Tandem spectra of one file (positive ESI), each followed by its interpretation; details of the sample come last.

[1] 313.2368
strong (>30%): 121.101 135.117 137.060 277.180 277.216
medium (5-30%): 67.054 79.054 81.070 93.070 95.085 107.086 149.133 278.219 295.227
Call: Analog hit: FA 18:2;O3 | [M+H-H2O]+ | delta +2.0157 | +H2. 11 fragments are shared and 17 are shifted. That gives C18H33O4+. The formula is firmer than the structure. It comes off at 263 s.

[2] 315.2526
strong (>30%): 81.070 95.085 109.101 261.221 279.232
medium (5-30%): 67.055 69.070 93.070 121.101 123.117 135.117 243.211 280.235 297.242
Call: C18H35O4+; most likely C18H34O4 as [M+H]+. No structure assigned. It comes off at 277 s.
Structure candidates for C18H34O4 [M+H]+, most likely first: 10% 18-hydroxy-(9,10)-epoxy-octadecanoate, O=C(O)CCCCCCCC1OC1CCCCCCCCO; 90% none of these

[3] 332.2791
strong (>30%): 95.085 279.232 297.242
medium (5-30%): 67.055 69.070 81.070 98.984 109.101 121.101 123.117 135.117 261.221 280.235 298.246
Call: C18H38NO4+; most likely C18H34O4 as [M+NH4]+. No structure assigned. It comes off at 278 s.

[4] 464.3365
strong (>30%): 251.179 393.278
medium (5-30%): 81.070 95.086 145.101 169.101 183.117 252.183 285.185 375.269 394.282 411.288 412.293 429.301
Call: C27H46NO5+; most likely C27H42O5 as [M+NH4]+. No structure assigned. Class: Steroids and steroid derivatives. It comes off at 280 s.
Structure candidates for C27H42O5 [M+NH4]+, most likely first: 15% CC1CCC(C(C)C2CCC3C4C(O)CC5CC(O)CCC5(C)C4CC(=O)C23C)OC1=O (in silico); 85% none of these

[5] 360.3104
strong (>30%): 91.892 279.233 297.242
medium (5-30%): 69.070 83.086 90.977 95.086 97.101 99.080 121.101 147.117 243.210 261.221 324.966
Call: Composition C20H42NO4+; not identified further. It comes off at 293 s.

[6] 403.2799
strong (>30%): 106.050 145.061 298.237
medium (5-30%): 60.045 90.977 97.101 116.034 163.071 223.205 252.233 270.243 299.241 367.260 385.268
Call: C20H39N2O6+; most likely C20H38N2O6 as [M+H]+. No structure assigned. Class: Carboxylic acids and derivatives. It comes off at 295 s.
Structure candidates for C20H38N2O6 [M+H]+, most likely first: 12% CC(C)CCCCCCCCCC(O)CC(=O)NCC(=O)NC(CO)C(=O)O (in silico); 6% CCCCCCCCCCCCC(O)CC(=O)NCC(=O)NC(CO)C(=O)O (in silico); 82% none of these

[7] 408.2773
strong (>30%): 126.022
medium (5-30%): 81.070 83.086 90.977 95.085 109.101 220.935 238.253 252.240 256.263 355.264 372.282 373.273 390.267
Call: C20H42NO5S+; most likely C20H41NO5S as [M+H]+. No structure assigned. Class: Fatty Acyls. It comes off at 295 s.
Structure candidates for C20H41NO5S [M+H]+, most likely first: 10% CCCCCCC(O)CCCCCCCCCCC(=O)NCCS(=O)(=O)O (in silico); 90% none of these

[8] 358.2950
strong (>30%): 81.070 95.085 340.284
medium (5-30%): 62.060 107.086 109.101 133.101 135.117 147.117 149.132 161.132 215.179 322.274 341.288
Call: Fragment formulas: 340.284 C20H38NO3+, 95.085 C7H11+, 81.070 C6H9+. Formula only (level 4): ion C20H40NO4+; adduct uncertain. It comes off at 296 s.

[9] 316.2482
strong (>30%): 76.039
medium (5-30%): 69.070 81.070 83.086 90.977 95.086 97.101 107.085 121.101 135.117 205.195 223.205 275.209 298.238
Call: Level 3: related to the [M+H]+ ion of 3-hydroxyhexadecanoyl glycine, CCCCCCCCCCCCCC(O)CC(=O)NCC(=O)O, with -CH2 (-14.0157 Da). (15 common, 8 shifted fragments) Likely C17H33NO4, observed as [M+H]+. Probably one CH2 fewer (demethylated form or lower homolog); the site is not known. The scaffold is a hypothesis. It comes off at 317 s.

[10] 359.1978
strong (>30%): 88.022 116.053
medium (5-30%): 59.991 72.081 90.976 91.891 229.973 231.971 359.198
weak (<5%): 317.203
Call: Unknown. It comes off at 323 s.

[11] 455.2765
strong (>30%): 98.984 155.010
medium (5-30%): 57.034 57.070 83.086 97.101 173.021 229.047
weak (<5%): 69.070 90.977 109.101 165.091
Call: Composition C21H44O8P+; not identified further. It comes off at 327 s.

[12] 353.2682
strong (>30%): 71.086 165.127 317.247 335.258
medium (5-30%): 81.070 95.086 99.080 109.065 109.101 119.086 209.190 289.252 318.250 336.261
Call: C21H37O4+; most likely C21H36O4 as [M+H]+. No structure assigned. It comes off at 344 s.

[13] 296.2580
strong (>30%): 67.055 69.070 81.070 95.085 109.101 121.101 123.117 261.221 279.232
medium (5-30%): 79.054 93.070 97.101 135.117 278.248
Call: Fragments: 279.232 C18H31O2+, 109.101 C8H13+, 95.085 C7H11+, 81.070 C6H9+. Composition C18H34NO2+; not identified further. It comes off at 344 s.

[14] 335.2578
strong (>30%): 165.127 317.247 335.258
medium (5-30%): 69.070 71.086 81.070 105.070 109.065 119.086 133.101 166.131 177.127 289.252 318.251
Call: Main product ions: 317.247 C21H33O2+, 289.252 C20H33O+, 165.127 C11H17O+, 109.065 C7H9O+, 71.086 C5H11+, 69.070 C5H9+. Composition C21H35O3+; not identified further. Possibly an in-source product of scan 12. It comes off at 345 s.

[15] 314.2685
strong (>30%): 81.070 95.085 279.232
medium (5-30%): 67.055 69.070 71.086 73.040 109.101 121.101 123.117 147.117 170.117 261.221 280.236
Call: Composition C18H36NO3+; not identified further. It comes off at 345 s.

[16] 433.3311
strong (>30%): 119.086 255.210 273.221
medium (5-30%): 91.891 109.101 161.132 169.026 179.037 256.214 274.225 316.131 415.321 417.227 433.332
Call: Assigned ions: 273.221 C19H29O+, 255.210 C19H27+, 119.086 C9H11+. C27H45O4+; most likely C27H44O4 as [M+H]+. No structure assigned. It comes off at 347 s.

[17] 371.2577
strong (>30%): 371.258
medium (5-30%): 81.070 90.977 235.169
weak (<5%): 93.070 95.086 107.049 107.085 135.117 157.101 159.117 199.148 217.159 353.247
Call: Composition C24H35O3+; not identified further. Class: Steroids and steroid derivatives. Possibly formed in the source. It comes off at 347 s.

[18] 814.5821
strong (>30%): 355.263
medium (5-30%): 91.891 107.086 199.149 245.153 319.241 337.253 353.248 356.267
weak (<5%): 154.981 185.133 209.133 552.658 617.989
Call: No confident match or formula. It comes off at 354 s.

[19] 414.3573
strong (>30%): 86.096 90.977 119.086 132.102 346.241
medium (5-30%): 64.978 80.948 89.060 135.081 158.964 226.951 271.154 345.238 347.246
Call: Composition C24H48NO4+; not identified further. Class: Carboxylic acids and derivatives. It comes off at 360 s.

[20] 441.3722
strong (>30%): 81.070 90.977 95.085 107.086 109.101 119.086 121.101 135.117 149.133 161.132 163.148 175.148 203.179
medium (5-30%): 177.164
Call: Composition C30H49O2+; not identified further. Class: Prenol lipids. It comes off at 363 s.

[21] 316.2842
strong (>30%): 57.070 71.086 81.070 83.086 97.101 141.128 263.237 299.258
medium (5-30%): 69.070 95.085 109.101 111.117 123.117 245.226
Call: Assigned ions: 299.258 C18H35O3+, 97.101 C7H13+, 83.086 C6H11+, 81.070 C6H9+, 71.086 C5H11+, 57.070 C4H9+. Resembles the [M+NH4]+ spectrum of Neodihydroprotolichesterinic acid (CC1C(=O)OC(CCCCCCCCCC(C)(C)C)C1C(=O)O, m/z 344.2795); the precursor differs by -CO. 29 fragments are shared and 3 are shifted. That gives C18H34O3 ([M+NH4]+). Treat the relationship as a lead only. It comes off at 367 s.

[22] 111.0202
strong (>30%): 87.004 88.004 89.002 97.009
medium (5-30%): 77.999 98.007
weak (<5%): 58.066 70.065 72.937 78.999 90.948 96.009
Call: Not annotated. It comes off at 384 s.

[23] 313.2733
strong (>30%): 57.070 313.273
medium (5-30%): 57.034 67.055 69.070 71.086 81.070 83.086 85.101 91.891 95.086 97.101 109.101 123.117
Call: Composition C19H37O3+; not identified further. Class: Glycerolipids. It comes off at 396 s.

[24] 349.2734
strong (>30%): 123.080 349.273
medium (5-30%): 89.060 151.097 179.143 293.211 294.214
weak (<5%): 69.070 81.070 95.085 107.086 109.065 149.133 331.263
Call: Composition C22H37O3+; not identified further. It comes off at 403 s.

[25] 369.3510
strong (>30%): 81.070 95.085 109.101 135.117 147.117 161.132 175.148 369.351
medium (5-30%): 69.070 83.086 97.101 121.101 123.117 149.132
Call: Composition C27H45+; not identified further. Class: Steroids and steroid derivatives. It comes off at 460 s.

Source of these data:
Organism: Homo sapiens
Instrument: Q Exactive
Preparation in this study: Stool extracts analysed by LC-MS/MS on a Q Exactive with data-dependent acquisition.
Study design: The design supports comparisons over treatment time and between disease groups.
Clinical group: inflammatory bowel disease
Time: week 6
Material: feces
Data set: Untargeted Metabolomics Samples UCSD
Repository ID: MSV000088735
